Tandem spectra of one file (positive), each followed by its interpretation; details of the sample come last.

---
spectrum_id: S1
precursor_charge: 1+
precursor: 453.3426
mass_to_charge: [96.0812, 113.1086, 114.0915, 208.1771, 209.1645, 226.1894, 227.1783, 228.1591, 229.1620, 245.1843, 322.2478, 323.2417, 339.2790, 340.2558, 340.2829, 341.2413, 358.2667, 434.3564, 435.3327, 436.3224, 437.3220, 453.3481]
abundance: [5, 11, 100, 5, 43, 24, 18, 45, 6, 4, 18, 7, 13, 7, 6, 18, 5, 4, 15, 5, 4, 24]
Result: Composition C24H45N4O4+; not identified further. Likely class: Lactams. Observed at 3.6 min.
Peak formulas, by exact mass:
453.3481 = precursor
435.3327 = C24H43N4O3+
341.2413 = C18H33N2O4+
322.2478 = C18H32N3O2+
228.1591 = C12H22NO3+
227.1783 = C17H23+
209.1645 = C12H21N2O+
114.0915 = C6H12NO+
113.1086 = C6H13N2+
96.0812 = C6H10N+

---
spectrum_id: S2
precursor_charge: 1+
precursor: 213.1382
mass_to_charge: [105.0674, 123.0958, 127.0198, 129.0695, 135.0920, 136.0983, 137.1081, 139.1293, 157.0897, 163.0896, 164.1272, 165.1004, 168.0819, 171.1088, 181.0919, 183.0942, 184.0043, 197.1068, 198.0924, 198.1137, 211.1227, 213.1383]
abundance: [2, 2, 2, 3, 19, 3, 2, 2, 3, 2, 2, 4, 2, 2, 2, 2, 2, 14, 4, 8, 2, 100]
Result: Likely formula C14H16N2 ([M+H]+, ion C14H17N2+). Observed at 4.6 min.
Peak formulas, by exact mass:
213.1383 = precursor
197.1068 = C13H13N2+
168.0819 = C12H10N+
137.1081 = C8H13N2+
135.0920 = C8H11N2+
129.0695 = C10H9+
Possible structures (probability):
3,3`-Dimethylbenzidine, Cc1cc(-c2ccc(N)c(C)c2)ccc1N as [M+H]+ 0.07
1-Methyl-4-[4-(dimethylamino)phenyl]pyridinium, CN(C)c1ccc(-c2cc[n+](C)cc2)cc1 as [M]+ 0.03
not listed 0.90

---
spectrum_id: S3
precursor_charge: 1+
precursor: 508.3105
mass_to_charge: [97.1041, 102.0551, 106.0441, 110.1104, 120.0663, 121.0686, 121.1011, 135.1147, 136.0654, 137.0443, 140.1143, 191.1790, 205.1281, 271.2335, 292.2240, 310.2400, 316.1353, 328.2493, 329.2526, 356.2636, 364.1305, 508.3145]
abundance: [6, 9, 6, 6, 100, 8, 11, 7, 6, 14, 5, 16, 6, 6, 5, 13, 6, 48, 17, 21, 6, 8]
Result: Composition C24H46NO10+; not identified further. Observed at 4.0 min.
Peak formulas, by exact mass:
508.3145 = precursor
328.2493 = C18H34NO4+
310.2400 = C18H32NO3+
191.1790 = C14H23+
137.0443 = C4H9O5+
121.1011 = C9H13+
120.0663 = C4H10NO3+
102.0551 = C4H8NO2+
Possible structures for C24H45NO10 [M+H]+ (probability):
Broussonetine A, O=C(CCCO)CCCCCCCCCC1NC(CO)C(O)C1OC1OC(CO)C(O)C(O)C1O 0.20
Broussonetine B, O=C(CCCCO)CCCCCCCCC1NC(CO)C(O)C1OC1OC(CO)C(O)C(O)C1O 0.12
O=C(O)CC(CCCCCCCCCC1CCC(O)C(CO)N1)OC1OC(CO)C(O)C(O)C1O 0.06
not listed 0.62

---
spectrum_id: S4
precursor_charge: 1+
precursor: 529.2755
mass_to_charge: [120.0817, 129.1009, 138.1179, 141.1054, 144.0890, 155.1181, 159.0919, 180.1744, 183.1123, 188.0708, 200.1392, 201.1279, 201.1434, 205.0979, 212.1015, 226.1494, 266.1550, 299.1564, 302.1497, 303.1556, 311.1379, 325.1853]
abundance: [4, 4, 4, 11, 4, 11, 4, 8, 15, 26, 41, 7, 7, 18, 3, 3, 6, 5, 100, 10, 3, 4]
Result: Likely formula C26H36N6O6 ([M+H]+, ion C26H37N6O6+). Observed at 3.4 min.
Peak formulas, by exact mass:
302.1497 = C16H20N3O3+
266.1550 = C18H20NO+
205.0979 = C11H13N2O2+
201.1279 = C14H17O+
200.1392 = C9H18N3O2+
188.0708 = C11H10NO2+
183.1123 = C9H15N2O2+
180.1744 = C12H22N+
155.1181 = C8H15N2O+
Possible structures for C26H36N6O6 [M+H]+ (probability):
CCC(C)C(NC(=O)C(N)CC(N)=O)C(=O)N1CCCC1C(=O)NC(Cc1c[nH]c2ccccc12)C(=O)O (in silico) 0.14
CC(C)CC(NC(=O)C(N)CC(N)=O)C(=O)N1CCCC1C(=O)NC(Cc1c[nH]c2ccccc12)C(=O)O (in silico) 0.04
not listed 0.82

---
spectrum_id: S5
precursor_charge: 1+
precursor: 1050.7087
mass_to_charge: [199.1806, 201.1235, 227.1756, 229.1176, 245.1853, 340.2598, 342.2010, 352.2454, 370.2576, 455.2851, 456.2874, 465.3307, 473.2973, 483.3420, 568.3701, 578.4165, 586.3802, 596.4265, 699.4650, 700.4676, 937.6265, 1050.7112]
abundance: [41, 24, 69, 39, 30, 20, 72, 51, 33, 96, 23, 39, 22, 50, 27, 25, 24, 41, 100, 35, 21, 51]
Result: Likely formula C54H95N7O13 ([M+H]+, ion C54H96N7O13+). Observed at 7.9 min.
Peak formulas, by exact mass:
1050.7112 = precursor
340.2598 = C18H34N3O3+
227.1756 = C12H23N2O2+
201.1235 = C9H17N2O3+
199.1806 = C11H23N2O+

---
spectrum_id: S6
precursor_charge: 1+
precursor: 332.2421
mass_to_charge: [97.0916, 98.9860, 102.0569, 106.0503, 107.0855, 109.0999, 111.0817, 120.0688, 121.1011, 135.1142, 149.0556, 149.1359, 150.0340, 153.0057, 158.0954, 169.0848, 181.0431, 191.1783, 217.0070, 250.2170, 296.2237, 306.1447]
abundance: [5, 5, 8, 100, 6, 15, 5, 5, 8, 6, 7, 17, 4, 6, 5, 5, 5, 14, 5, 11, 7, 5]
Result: Composition C17H34NO5+; not identified further. Observed at 4.4 min.
Peak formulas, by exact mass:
296.2237 = C17H30NO3+
250.2170 = C16H28NO+
191.1783 = C14H23+
121.1011 = C9H13+
111.0817 = C7H11O+
107.0855 = C8H11+
106.0503 = C3H8NO3+

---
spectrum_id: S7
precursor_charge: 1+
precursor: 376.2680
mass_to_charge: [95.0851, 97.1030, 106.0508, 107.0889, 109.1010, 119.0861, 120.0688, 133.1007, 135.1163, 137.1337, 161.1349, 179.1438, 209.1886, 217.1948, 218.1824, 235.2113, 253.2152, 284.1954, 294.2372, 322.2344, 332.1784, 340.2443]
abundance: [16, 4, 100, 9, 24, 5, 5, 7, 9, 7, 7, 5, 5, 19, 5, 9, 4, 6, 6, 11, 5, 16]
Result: Likely formula C19H37NO6 ([M+H]+, ion C19H38NO6+). Observed at 4.2 min.
Peak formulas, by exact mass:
253.2152 = C16H29O2+
217.1948 = C16H25+
179.1438 = C12H19O+
137.1337 = C10H17+
135.1163 = C10H15+
133.1007 = C10H13+
119.0861 = C9H11+
109.1010 = C8H13+
106.0508 = C3H8NO3+
95.0851 = C7H11+
Possible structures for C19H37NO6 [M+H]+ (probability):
O=C(CCCCCCCC(O)CCCCCCCO)NC(CO)C(=O)O (in silico) 0.07
O=C(CCCCCCCCC(O)CCCCCCO)NC(CO)C(=O)O (in silico) 0.07
not listed 0.86

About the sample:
Organism or sample type: Bacillus subtilis
MS platform: maXis
Study design: Bacillus subtilis EA-CB0015 morphotype strains (ML, S, T, and the combined MLDT) were compared with the wild type. Intracellular and extracellular methanol-water extracts were profiled by LC-MS/MS to see how metabolite profiles differ between morphotypes.
Sample metadata: strain: EA-CB0015; genotype: morphotype T
Project: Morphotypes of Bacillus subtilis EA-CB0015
Tags: Bacillus subtilis, Morphotype B. subtilis
Repository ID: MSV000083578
